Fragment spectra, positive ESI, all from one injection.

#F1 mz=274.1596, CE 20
**+++ (> 30 %)** 196.1123 [C14H14N+ (loss of C6H6)]	274.1592 [C20H20N+ (precursor)]
**++ (10–30 %)** 214.9181	232.9283
**+ (≤ 10 %)** 105.0702 [C8H9+]	223.9039	233.0696	250.9009	250.9385	250.9701	251.8990	252.0174	269.9090
What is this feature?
Ion C20H20N+, likely [M+H]+ of C20H19N; structure open. (p = 0.95).
Structure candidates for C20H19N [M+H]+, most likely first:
N-phenyl-2-(1-phenylethyl)aniline, CC(c1ccccc1)c1ccccc1Nc1ccccc1: 0.40
CC(c1ccccc1)c1cccc(-c2ccccc2)c1N (in silico): 0.07
not listed: 0.53

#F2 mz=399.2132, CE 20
**+++ (> 30 %)** 169.1337 [C9H17N2O+]	399.2127 [C19H31N2O7+ (precursor)]
**+ (≤ 10 %)** 100.0759 [C5H10NO+]	223.0945	339.0866
Best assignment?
Formula only (level 4): C19H30N2O7, [M+H]+.

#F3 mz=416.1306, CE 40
**+++ (> 30 %)** 180.0658 [C9H10NO3+]
**++ (10–30 %)** 61.0399	94.0654 [C6H8N+]	162.0552 [C9H8NO2+]
**+ (≤ 10 %)** 120.0034	136.0759 [C8H10NO+]	253.9929	299.9989 [C10H6NO10+]
What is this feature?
Formula C16H21N3O10 ([M+H]+), rings plus double bonds: 8. No structure assigned.

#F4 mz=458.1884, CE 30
**+++ (> 30 %)** 211.1077 [C10H15N2O3+]
**++ (10–30 %)** 173.0556 [C6H9N2O4+]	191.0662 [C6H11N2O5+]	268.1292 [C12H18N3O4+]
**+ (≤ 10 %)** 86.0963 [C5H12N+]	88.0392 [C3H6NO2+]	127.0501 [C5H7N2O2+]	141.1021 [C7H13N2O+]	145.0607 [C5H9N2O3+]	156.0290 [C6H6NO4+]
Best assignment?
Ion C18H28N5O9+, likely [M+H]+ of C18H27N5O9; structure open. (p = 0.94).

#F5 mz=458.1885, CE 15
**+++ (> 30 %)** 191.0663 [C6H11N2O5+]	211.1078 [C10H15N2O3+]	268.1292 [C12H18N3O4+]	383.1563 [C16H23N4O7+ (loss of C2H5NO2)]
**++ (10–30 %)** 173.0558 [C6H9N2O4+]	230.0772 [C8H12N3O5+]	248.0877 [C8H14N3O6+]	417.0134	440.1779 [C18H26N5O8+ (loss of H2O)]	458.1899 [C18H28N5O9+ (precursor)]
**+ (≤ 10 %)** 275.0186	355.1617 [C15H23N4O6+]
What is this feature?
Ion C18H28N5O9+, likely [M+H]+ of C18H27N5O9; structure open. Class: Polypeptides. (p = 0.97).

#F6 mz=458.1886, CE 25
**+++ (> 30 %)** 191.0663 [C6H11N2O5+]	211.1078 [C10H15N2O3+]	268.1293 [C12H18N3O4+]
**++ (10–30 %)** 173.0557 [C6H9N2O4+]	383.1563 [C16H23N4O7+ (loss of C2H5NO2)]
**+ (≤ 10 %)** 86.0964 [C5H12N+]	145.0607 [C5H9N2O3+]	156.0291 [C6H6NO4+]	230.0772 [C8H12N3O5+]	248.0879 [C8H14N3O6+]
What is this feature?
Ion C18H28N5O9+, likely [M+H]+ of C18H27N5O9; structure open. (p = 0.98).

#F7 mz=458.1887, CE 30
**+++ (> 30 %)** 211.1081 [C10H15N2O3+]	268.1297 [C12H18N3O4+]
**++ (10–30 %)** 173.0559 [C6H9N2O4+]	191.0666 [C6H11N2O5+]
**+ (≤ 10 %)** 86.0965 [C5H12N+]	127.0504 [C5H7N2O2+]	141.1026 [C7H13N2O+]	156.0294 [C6H6NO4+]	165.0548 [C9H9O3+]	178.2267	187.0030	230.0776 [C8H12N3O5+]	233.0082	233.0700
Annotation?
Ion C18H28N5O9+, likely [M+H]+ of C18H27N5O9; structure open. (p = 0.93).

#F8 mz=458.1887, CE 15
**+++ (> 30 %)** 191.0664 [C6H11N2O5+]	211.1079 [C10H15N2O3+]	268.1294 [C12H18N3O4+]	383.1562 [C16H23N4O7+ (loss of C2H5NO2)]
**++ (10–30 %)** 173.0559 [C6H9N2O4+]	230.0772 [C8H12N3O5+]	248.0879 [C8H14N3O6+]	417.0133	440.1776 [C18H26N5O8+ (loss of H2O)]	458.1897 [C18H28N5O9+ (precursor)]
**+ (≤ 10 %)** 275.0186	276.0220 [C6H6N5O8+]	355.1615 [C15H23N4O6+]	398.0219
Which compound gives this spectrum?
Ion C18H28N5O9+, likely [M+H]+ of C18H27N5O9; structure open. (p = 0.96).

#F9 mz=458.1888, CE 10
**+++ (> 30 %)** 191.0663 [C6H11N2O5+]	383.1564 [C16H23N4O7+ (loss of C2H5NO2)]	440.1783 [C18H26N5O8+ (loss of H2O)]	458.1888 [C18H28N5O9+ (precursor)]
**++ (10–30 %)** 248.0876 [C8H14N3O6+]	268.1292 [C12H18N3O4+]	417.0136
**+ (≤ 10 %)** 211.1075 [C10H15N2O3+]	230.0771 [C8H12N3O5+]	275.0185	276.0220 [C6H6N5O8+]	413.0171
What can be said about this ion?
Ion C18H28N5O9+, likely [M+H]+ of C18H27N5O9; structure open. (p = 0.91).

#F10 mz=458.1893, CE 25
**+++ (> 30 %)** 191.0668 [C6H11N2O5+]	211.1083 [C10H15N2O3+]	268.1299 [C12H18N3O4+]	383.1570 [C16H23N4O7+ (loss of C2H5NO2)]
**++ (10–30 %)** 173.0562 [C6H9N2O4+]
**+ (≤ 10 %)** 86.0969 [C5H12N+]	127.0506 [C5H7N2O2+]	141.1026 [C7H13N2O+]	145.0610 [C5H9N2O3+]	156.0298	230.0779 [C8H12N3O5+]	248.0883 [C8H14N3O6+]	440.1794 [C18H26N5O8+ (loss of H2O)]	458.1888 [C18H28N5O9+ (precursor)]
What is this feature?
Ion C18H28N5O9+, likely [M+H]+ of C18H27N5O9; structure open. Class: Polypeptides. (p = 0.98).

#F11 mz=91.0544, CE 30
**+++ (> 30 %)** 65.0388 [C5H5+ (loss of C2H2)]	91.0545 [C7H7+ (precursor)]
**+ (≤ 10 %)** 56.9650	77.0130	86.0183
Best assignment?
Composition C7H7+; not identified further. (p = 0.94).

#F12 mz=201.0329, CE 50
**+++ (> 30 %)** 100.0395 [C4H6NO2+]
**++ (10–30 %)** 54.0340 [C3H4N+]	55.0180 [C3H3O+]	82.0289 [C4H4NO+]	116.9663	141.0118 [C5H5N2OS+ (loss of C2H4O2)]	158.9880
**+ (≤ 10 %)** 114.9483	115.9825	131.9743 [C3H2NO3S+ (loss of C4H7N)]	132.9589
Annotation?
Composition C7H9N2O3S+; not identified further. May be an in-source fragment. (p = 0.99).

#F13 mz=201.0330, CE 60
**+++ (> 30 %)** 54.0340 [C3H4N+]	55.0180 [C3H3O+]	100.0395 [C4H6NO2+]	116.9663
**++ (10–30 %)** 82.0289 [C4H4NO+]	158.9881
**+ (≤ 10 %)** 56.9650	72.9373	80.9452	90.9479	98.9558	114.9483	132.9589	141.0119 [C5H5N2OS+ (loss of C2H4O2)]
What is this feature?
Composition C7H9N2O3S+; not identified further. May be an in-source fragment. (p = 0.99).

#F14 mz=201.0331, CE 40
**+++ (> 30 %)** 100.0395 [C4H6NO2+]	141.0119 [C5H5N2OS+ (loss of C2H4O2)]	158.9882
**+ (≤ 10 %)** 54.0340 [C3H4N+]	82.0290 [C4H4NO+]	114.9484	116.9665	131.9744 [C3H2NO3S+ (loss of C4H7N)]	132.9590
Best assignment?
Composition C7H9N2O3S+; not identified further. May be an in-source fragment. (p = 0.99).

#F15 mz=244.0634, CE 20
**+++ (> 30 %)** 109.0286 [C6H5O2+]	155.0163 [C7H7O2S+ (loss of C3H7NO2)]	227.0372 [C10H11O4S+ (loss of NH3)]
**++ (10–30 %)** 123.0805 [C8H11O+]	127.0213 [C6H7OS+]	173.9983 [C6H6O4S+•]	178.2253	226.1805
**+ (≤ 10 %)** 62.0601 [C2H8NO+]	115.9638	171.9715	198.0586 [C9H12NO2S+ (loss of CH2O2)]	200.0134	218.0242
Identity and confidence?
Composition C10H14NO4S+; not identified further. (p = 0.99).

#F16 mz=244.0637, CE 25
**+++ (> 30 %)** 109.0285 [C6H5O2+]
**++ (10–30 %)** 155.0162 [C7H7O2S+ (loss of C3H7NO2)]	202.0388
**+ (≤ 10 %)** 84.9597	123.0803 [C8H11O+]	127.0213 [C6H7OS+]	159.0092	184.0282	227.0369 [C10H11O4S+ (loss of NH3)]
Identity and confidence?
Composition C10H14NO4S+; not identified further. (p = 0.99).

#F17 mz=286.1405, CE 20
**+++ (> 30 %)** 86.0967 [C5H12N+]	127.0505 [C5H7N2O2+]	240.1347 [C11H18N3O3+ (loss of CH2O2)]
**++ (10–30 %)** 85.0287 [C4H5O2+]	197.0924 [C9H13N2O3+ (loss of C3H7NO2)]
**+ (≤ 10 %)** 99.0553 [C4H7N2O+]	114.0664 [C4H8N3O+]	172.0717 [C6H10N3O3+]	173.1369	211.1082 [C10H15N2O3+ (loss of C2H5NO2)]	227.0914 [C11H15O5+ (loss of CH5N3)]	242.0604	243.0795	280.9052
Identity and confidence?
Composition C12H20N3O5+; not identified further. (p = 1.00).

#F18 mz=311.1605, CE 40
**+++ (> 30 %)** 84.0810 [C5H10N+]	130.0865 [C6H12NO2+]	140.0708 [C7H10NO2+]
**++ (10–30 %)** 86.0967 [C5H12N+]	224.1284 [C12H18NO3+ (loss of C3H5NO2)]	226.0163	269.1498 [C13H21N2O4+ (loss of C2H2O)]	311.1605 [C15H23N2O5+ (precursor)]
**+ (≤ 10 %)** 60.0446 [C2H6NO+]	85.0650 [C5H9O+]	110.0966 [C7H12N+]	125.0473	126.0915 [C7H12NO+]	154.0864 [C8H12NO2+]
What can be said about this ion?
Ion C15H23N2O5+, likely [M+H]+ of C15H22N2O5; structure open. Class: Carboxylic acids and derivatives. (p = 0.97).
Structure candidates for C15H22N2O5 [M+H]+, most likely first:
COc1cn(CCCCC(NC(C)=O)C(=O)O)c(C)cc1=O (in silico): 0.07
CCc1c(O)c(=O)ccn1CCCCC(NC(C)=O)C(=O)O (in silico): 0.03
not listed: 0.90

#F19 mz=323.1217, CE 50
**+++ (> 30 %)** 119.0017	123.0530 [C4H8N2NaO+]	151.0479 [C5H8N2NaO2+]	152.0319 [C5H7NNaO3+]	163.0279
**++ (10–30 %)** 56.9650	124.0371 [C4H7NNaO2+]	145.0174	176.0684 [C8H11NNaO2+]	189.0435	195.0630 [C8H12NaO4+]	207.0540	211.9993	278.1000 [C12H17NNaO5+ (loss of CH3NO)]
What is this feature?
Ion C13H20N2NaO6+, likely [M+Na]+ of C13H20N2O6; structure open. (p = 0.98).

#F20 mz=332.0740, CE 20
**+++ (> 30 %)** 199.0211 [C6H8NaO6+]
**++ (10–30 %)** 157.0832	169.0064	181.0105 [C6H6NaO5+]	201.0326	252.9904	332.0741 [C14H15NNaO7+ (precursor)]
**+ (≤ 10 %)** 156.0417 [C8H7NNaO+]	200.0245	206.9847	223.9877	234.9796
Best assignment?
Ion C14H15NNaO7+, likely [M+Na]+ of C14H15NO7; structure open. (p = 0.95).

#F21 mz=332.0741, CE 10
**+++ (> 30 %)** 199.0212 [C6H8NaO6+]	332.0740 [C14H15NNaO7+ (precursor)]
**+ (≤ 10 %)** 181.0106 [C6H6NaO5+]	200.0246	201.0326	201.1234	234.9798	252.9905
Identity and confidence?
Ion C14H15NNaO7+, likely [M+Na]+ of C14H15NO7; structure open. (p = 0.96).

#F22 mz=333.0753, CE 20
**+++ (> 30 %)** 169.0067 [C6H5N2O2S+]	201.0330 [C7H9N2O3S+]
**++ (10–30 %)** 141.0118 [C5H5N2OS+]
What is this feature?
Ion formula probably C12H17N2O7S+. (p = 0.70).
Structure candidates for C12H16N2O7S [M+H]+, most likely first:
COC(=O)Cc1cn(C2OC(CO)C(O)C2O)c(=S)[nH]c1=O: 0.37
COC(=O)Cc1cn(C2OC(CO)C(O)C2O)c(=O)[nH]c1=S: 0.04
COC(C=O)c1cn(C2OC(CO)C(O)C2O)c(=S)[nH]c1=O: 0.03
not listed: 0.56

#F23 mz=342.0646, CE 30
**+++ (> 30 %)** 166.0864 [C9H12NO2+]	184.0428 [C8H10NO2S+]
**++ (10–30 %)** 142.0323 [C6H8NOS+]
**+ (≤ 10 %)** 140.0166 [C6H6NOS+]
Best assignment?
Ion formula probably C14H16NO7S+. Class: Organooxygen compounds. (p = 0.82).

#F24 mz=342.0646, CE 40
**+++ (> 30 %)** 142.0323 [C6H8NOS+]	166.0865 [C9H12NO2+]	184.0429 [C8H10NO2S+]
**++ (10–30 %)** 140.0167 [C6H6NOS+]
**+ (≤ 10 %)** 108.0446 [C6H6NO+]	109.0525	114.0663	144.0656 [C6H10NO3+]	151.0631	166.0323 [C8H8NOS+]	256.0494
What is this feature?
Ion formula probably C14H16NO7S+. (p = 0.65).

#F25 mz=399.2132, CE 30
**+++ (> 30 %)** 100.0760 [C5H10NO+]	169.1338 [C9H17N2O+]	399.2126 [C19H31N2O7+ (precursor)]
**+ (≤ 10 %)** 151.0392 [C8H7O3+]	223.0947	269.1499 [C13H21N2O4+]	295.0969
What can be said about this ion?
Level 4: C19H30N2O7 | [M+H]+.

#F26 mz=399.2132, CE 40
**+++ (> 30 %)** 100.0759 [C5H10NO+]
**++ (10–30 %)** 169.1338 [C9H17N2O+]
Identity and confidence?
Level 4: C19H31N2O7+.

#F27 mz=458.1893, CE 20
**+++ (> 30 %)** 173.0560 [C6H9N2O4+]	191.0667 [C6H11N2O5+]	211.1080 [C10H15N2O3+]	268.1297 [C12H18N3O4+]	383.1569 [C16H23N4O7+ (loss of C2H5NO2)]
**++ (10–30 %)** 230.0774 [C8H12N3O5+]	248.0881 [C8H14N3O6+]	355.1621 [C15H23N4O6+]	440.1788 [C18H26N5O8+ (loss of H2O)]
**+ (≤ 10 %)** 151.0396 [C8H7O3+]	261.0285	267.9488	300.7469	414.1068
What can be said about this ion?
Ion C18H28N5O9+, likely [M+H]+ of C18H27N5O9; structure open. Class: Polypeptides. (p = 0.97).

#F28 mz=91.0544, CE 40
**+++ (> 30 %)** 65.0387 [C5H5+ (loss of C2H2)]	91.0544 [C7H7+ (precursor)]
**++ (10–30 %)** 56.9650	57.9350
**+ (≤ 10 %)** 63.0231 [C5H3+ (loss of C2H4)]	75.9356	77.0130
Identity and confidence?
Composition C7H7+; not identified further. (p = 0.94).

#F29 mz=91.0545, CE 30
**+++ (> 30 %)** 65.0388 [C5H5+ (loss of C2H2)]	91.0545 [C7H7+ (precursor)]
**++ (10–30 %)** 56.9650
**+ (≤ 10 %)** 68.0077	77.0131	86.0184
Annotation?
Composition C7H7+; not identified further. (p = 0.94).

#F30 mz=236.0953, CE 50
**+++ (> 30 %)** 55.0544 [C4H7+]	56.9649	58.9951 [C2H3S+]	84.0445 [C4H6NO+]	86.9901 [C3H3OS+]
**++ (10–30 %)** 56.0496 [C3H6N+]	57.0698 [C4H9+]	76.0217 [C2H6NS+]	79.0542 [C6H7+]	105.0005 [C3H5O2S+]	113.0422 [C6H9S+]	134.0595 [C8H8NO+]	193.0884	194.9435
Identity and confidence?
Ion C9H18NO4S+, likely [M+H]+ of C9H17NO4S; structure open. Class: Carboxylic acids and derivatives. (p = 0.80).
Structure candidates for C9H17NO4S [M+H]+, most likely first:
2-acetamido-3-(4-hydroxybutan-2-ylsulfanyl)propanoic acid, CC(=O)NC(CSC(C)CCO)C(=O)O: 0.13
S-(d-carboxybutyl)-homocysteine, NC(CCSCCCCC(=O)O)C(=O)O: 0.12
N-acetyl-S-(3-hydroxypropyl-1-methyl)-cysteine, CC(=O)NC(CSCCCCO)C(=O)O: 0.08
not listed: 0.67

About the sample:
Species named by the depositors: Homo sapiens
Data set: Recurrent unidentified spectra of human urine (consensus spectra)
